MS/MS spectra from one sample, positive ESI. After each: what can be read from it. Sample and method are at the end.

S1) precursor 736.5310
736.5302 : 100 = precursor | 184.0739 : 3 | 180.0742 : 2 | 482.7552 : 2 |
651.5289 : 2 | 221.8706 : 2 | 279.2340 : 2 = C18H31O2+ | 689.4663 : 2 |
734.6085 : 2 | 711.9034 : 2
Which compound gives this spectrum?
ether phosphatidylcholine; PC O-34:6; C42H74NO7P; [M+H]+. tR 11.8 min.

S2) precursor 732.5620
570.5101 : 100 = C34H68NO5+ | 552.4998 : 38 = C34H66NO4+ | 571.5171 : 28 | 280.2644 : 16 = C18H34NO+ |
553.4981 : 15 = C38H65O2+ | 534.4885 : 9 = C34H64NO3+ | 262.2553 : 8 | 272.2584 : 8 = C16H34NO2+ |
298.2718 : 8 = C18H36NO2+ | 732.5549 : 5 = precursor
Which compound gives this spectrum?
Likely formula C40H77NO10 ([M+H]+, ion C40H78NO10+). Class: Sphingolipids. tR 11.3 min.

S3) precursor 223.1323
149.0586 : 100 = C9H9O2+ | 167.0692 : 95 = C9H11O3+ | 205.1218 : 84 = C13H17O2+ | 223.1313 : 72 = precursor |
159.1170 : 27 = C12H15+ | 113.0241 : 16 = C5H5O3+ | 187.1113 : 15 = C13H15O+ | 81.0698 : 14 = C6H9+ |
97.0636 : 14 = C6H9O+ | 85.0261 : 11
Best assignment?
The ion is C13H19O3+. tR 1.9 min.

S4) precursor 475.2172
209.1521 : 100 = C13H21O2+ | 207.1350 : 80 | 227.1655 : 54 = C13H23O3+ | 191.1463 : 32 |
135.1172 : 31 = C10H15+ | 189.1271 : 26 = C13H17O+ | 251.0687 : 24 = C16H11O3+ | 229.0877 : 21 = C14H13O3+ |
161.1299 : 20 | 149.0977 : 19
What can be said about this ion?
The ion is C22H35O11+. tR 2.6 min.

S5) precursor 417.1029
145.0496 : 100 = C6H9O4+ | 169.0500 : 70 = C8H9O4+ | 127.0380 : 54 = C6H7O3+ | 85.0270 : 28 = C4H5O2+ |
105.0180 : 27 = C3H5O4+ | 159.0297 : 25 = C6H7O5+ | 231.0516 : 21 = C9H11O7+ | 97.0279 : 20 = C5H5O2+ |
137.0217 : 16 = C7H5O3+ | 179.0346 : 16 = C9H7O4+
Which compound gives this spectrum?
Likely formula C17H20O12 ([M+H]+, ion C17H21O12+). tR 2.4 min.

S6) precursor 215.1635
161.1337 : 100 = C12H17+ | 197.1536 : 82 = C12H21O2+ | 179.1405 : 77 | 95.0853 : 71 = C7H11+ |
180.1463 : 30 | 107.0832 : 27 | 135.1144 : 27 | 115.0745 : 23 = C6H11O2+ |
133.1012 : 22 = C10H13+ | 193.0607 : 21
What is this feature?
The ion is C12H23O3+. tR 4.4 min.

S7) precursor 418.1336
145.0491 : 100 = C6H9O4+ | 153.0546 : 67 = C8H9O3+ | 127.0387 : 58 = C6H7O3+ | 231.0498 : 52 = C9H11O7+ |
159.0294 : 40 = C6H7O5+ | 85.0276 : 28 = C4H5O2+ | 109.0280 : 28 = C6H5O2+ | 105.0175 : 26 = C3H5O4+ |
249.0575 : 20 | 121.0304 : 16
Best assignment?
Likely formula C17H20O11 ([M+NH4]+, ion C17H24NO11+). Class: Organooxygen compounds. tR 2.5 min.
Chance of each structure for C17H20O11 [M+NH4]+: COC(=O)c1ccccc1OC1OC(COC(=O)CC(=O)O)C(O)C(O)C1O (in silico) 0.11; none of these 0.89

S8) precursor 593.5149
313.2760 : 100 = C19H37O3+ | 337.2735 : 54 = C21H37O3+ | 575.5059 : 47 = C37H67O4+ | 314.2807 : 16 |
576.5070 : 14 | 245.2296 : 13 | 338.2774 : 12 | 593.5224 : 9 |
109.1007 : 7 = C8H13+ | 263.2392 : 7
Annotation?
Likely formula C37H68O5 ([M+H]+, ion C37H69O5+). Class: Glycerolipids. tR 12.7 min.

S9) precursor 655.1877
347.0753 : 100 = C17H15O8+ | 509.1280 : 23 = C23H25O13+ | 348.0810 : 13 | 332.0526 : 12 |
510.1328 : 5 | 349.0810 : 4 | 147.0639 : 4 = C6H11O4+ | 85.0281 : 3
Best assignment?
The ion is C29H35O17+. Class: Flavonoids. tR 2.7 min.

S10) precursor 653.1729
347.0760 : 100 = C17H15O8+ | 348.0815 : 15 | 332.0510 : 14 | 653.1736 : 10 = precursor |
127.0392 : 6 = C6H7O3+ | 145.0490 : 5 = C6H9O4+ | 337.1105 : 4 | 103.0380 : 3
Best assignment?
The ion is C29H33O17+. tR 3.0 min.

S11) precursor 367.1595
245.1006 : 100 = C11H17O6+ | 145.0506 : 49 = C6H9O4+ | 127.0392 : 35 = C6H7O3+ | 119.0701 : 29 = C5H11O3+ |
263.1161 : 29 | 101.0589 : 22 = C5H9O2+ | 227.0920 : 19 | 246.1058 : 19 |
83.0492 : 18 = C5H7O+ | 187.0595 : 14 = C8H11O5+
What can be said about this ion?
Likely formula C15H26O10 ([M+H]+, ion C15H27O10+). Class: Saccharolipids. tR 1.7 min.

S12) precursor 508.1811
508.1803 : 100 = precursor | 242.1171 : 80 = C15H16NO2+ | 260.1271 : 36 = C15H18NO3+ | 188.0698 : 27 = C11H10NO2+ |
207.0651 : 13 = C11H11O4+ | 210.0926 : 13 = C14H12NO+ | 212.0682 : 8 | 281.0776 : 7 |
261.1323 : 6 | 243.1193 : 5
Identity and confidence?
Likely formula C24H29NO11 ([M+H]+, ion C24H30NO11+). Class: Quinolines and derivatives. tR 2.1 min.

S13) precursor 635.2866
635.2853 : 100 = precursor | 575.2659 : 15 = C35H35N4O4+ | 576.2698 : 8 | 547.2644 : 5 |
475.2142 : 4 | 447.2209 : 4 | 446.2126 : 3 = C31H28NO2+ | 519.2349 : 3 |
607.2915 : 3 = C36H39N4O5+ | 431.1880 : 2
Identity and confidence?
Likely formula C37H38N4O6 ([M+H]+, ion C37H39N4O6+). Class: Tetrapyrroles and derivatives. tR 10.4 min.

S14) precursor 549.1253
343.0805 : 100 = C18H15O7+ | 549.1238 : 67 = precursor | 313.0688 : 54 = C17H13O6+ | 325.0715 : 19 = C18H13O6+ |
344.0773 : 17 | 328.0532 : 16 | 373.0947 : 15 | 314.0796 : 11 |
301.0696 : 9 = C16H13O6+ | 409.0933 : 9 = C22H17O8+
What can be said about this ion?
The ion is C25H25O14+. tR 2.7 min.

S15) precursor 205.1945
205.1954 : 100 = precursor | 149.1326 : 25 = C11H17+ | 123.1173 : 15 = C9H15+ | 135.1145 : 13 |
95.0847 : 12 = C7H11+ | 121.1013 : 10 = C9H13+ | 109.0982 : 8 | 93.0696 : 7 = C7H9+ |
179.0422 : 5 | 186.0587 : 5
What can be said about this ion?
The ion is C15H25+. tR 6.9 min.

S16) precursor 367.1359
367.1361 : 100 = precursor | 263.1257 : 27 | 127.0000 : 8 = C3H4NaO4+ | 305.1350 : 7 = C15H22NaO5+ |
264.1270 : 4 | 365.1401 : 3 | 147.0433 : 2 = C9H7O2+ | 334.0558 : 2 |
175.0424 : 2 | 189.1287 : 2 = C13H17O+
Best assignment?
Likely formula C16H24O8 ([M+Na]+, ion C16H24NaO8+). Class: Carboxylic acids and derivatives. tR 1.8 min.

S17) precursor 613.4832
613.4833 : 100 = precursor | 335.2576 : 16 = C21H35O3+ | 595.4701 : 8 = C39H63O4+ | 261.2206 : 5 = C18H29O+ |
337.2740 : 4 = C21H37O3+ | 596.4750 : 4 | 259.2062 : 4 = C18H27O+ | 336.2597 : 3 |
133.1006 : 3 = C10H13+ | 149.1311 : 3 = C11H17+
What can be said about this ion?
Likely formula C39H64O5 ([M+H]+, ion C39H65O5+). Class: Glycerolipids. tR 11.2 min.

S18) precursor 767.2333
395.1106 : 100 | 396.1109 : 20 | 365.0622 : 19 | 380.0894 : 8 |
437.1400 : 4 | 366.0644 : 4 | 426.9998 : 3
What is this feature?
The ion is C40H40NaO14+. Class: Flavonoids. tR 5.7 min.

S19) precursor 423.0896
423.0897 : 100 = precursor | 379.1005 : 11 = C16H20NaO9+ | 337.0900 : 3 = C14H18NaO8+ | 175.0361 : 2 = C8H8NaO3+ |
271.0422 : 2 | 380.1042 : 2 | 153.0550 : 1 = C8H9O3+ | 227.0523 : 1 = C8H12NaO6+ |
229.0323 : 1 | 185.0422 : 1 = C6H10NaO5+
Identity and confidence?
Likely formula C17H20O11 ([M+Na]+, ion C17H20NaO11+). Class: Organooxygen compounds. tR 2.5 min.
Chance of each structure for C17H20O11 [M+Na]+: COC(=O)c1ccccc1OC1OC(COC(=O)CC(=O)O)C(O)C(O)C1O (in silico) 0.21; none of these 0.79

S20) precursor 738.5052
597.4903 : 100 = C39H65O4+ | 738.5140 : 56 = precursor | 598.4954 : 32 | 601.5124 : 11 |
599.4991 : 9 | 696.4095 : 9 | 125.1385 : 8 | 263.2372 : 8 = C18H31O+ |
672.8188 : 7 | 261.2159 : 7
Which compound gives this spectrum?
phosphatidylethanolamine; PE 36:5; C41H72NO8P; [M+H]+. Only the total of carbons and double bonds is known. tR 11.9 min.

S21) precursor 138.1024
138.1030 : 100 = precursor | 122.0706 : 5 = C6H8N3+ | 96.0447 : 3 | 97.0611 : 2 |
96.0821 : 2 = C6H10N+
Best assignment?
Likely formula C7H11N3 ([M+H]+, ion C7H12N3+). tR 14.6 min.
Chance of each structure for C7H11N3 [M+H]+: 4-propan-2-ylpyrimidin-2-amine, CC(C)c1ccnc(N)n1 0.10; 5-(2-methylprop-1-enyl)-1H-imidazol-2-amine, CC(C)=Cc1cnc(N)[nH]1 0.03; none of these 0.87

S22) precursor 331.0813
331.0815 : 100 = precursor | 316.0562 : 63 | 301.0324 : 17 = C15H9O7+ | 317.0585 : 12 |
149.0598 : 10 = C9H9O2+ | 245.0453 : 8 = C13H9O5+ | 292.9087 : 7 | 300.9015 : 6 |
273.0436 : 5 | 230.9393 : 5
What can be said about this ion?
The ion is C17H15O7+. Class: Flavonoids. tR 4.2 min.

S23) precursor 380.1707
380.1704 : 100 = precursor | 218.1178 : 28 = C13H16NO2+ | 174.0913 : 8 = C11H12NO+ | 105.0334 : 7 = C7H5O+ |
200.1077 : 6 = C13H14NO+ | 219.1211 : 4 | 336.1425 : 3 = C17H22NO6+ | 228.1012 : 2 = C14H14NO2+ |
127.0386 : 2 = C6H7O3+ | 258.1165 : 1
What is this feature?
Likely formula C19H25NO7 ([M+H]+, ion C19H26NO7+). tR 1.6 min.

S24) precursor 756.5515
184.0733 : 100 = C5H15NO4P+ | 756.5536 : 43 = precursor | 125.0003 : 8 = C2H6O4P+ | 185.0770 : 6 |
120.9649 : 4 | 754.5432 : 4 | 487.1032 : 3
Annotation?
Level 3: PC 34:3 | C42H78NO8P | [M+H]+. tR 11.3 min.

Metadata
Organism: Citrus sinensis
Acquired on: maXis 4G
Preparation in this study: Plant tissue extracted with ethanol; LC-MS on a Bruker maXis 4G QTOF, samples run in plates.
Run details: strain: Parson Brown; health: Non-Survivor; material: Leaf; hlb disease rating: 1; genotype: rootstock: Sour Orange
Study: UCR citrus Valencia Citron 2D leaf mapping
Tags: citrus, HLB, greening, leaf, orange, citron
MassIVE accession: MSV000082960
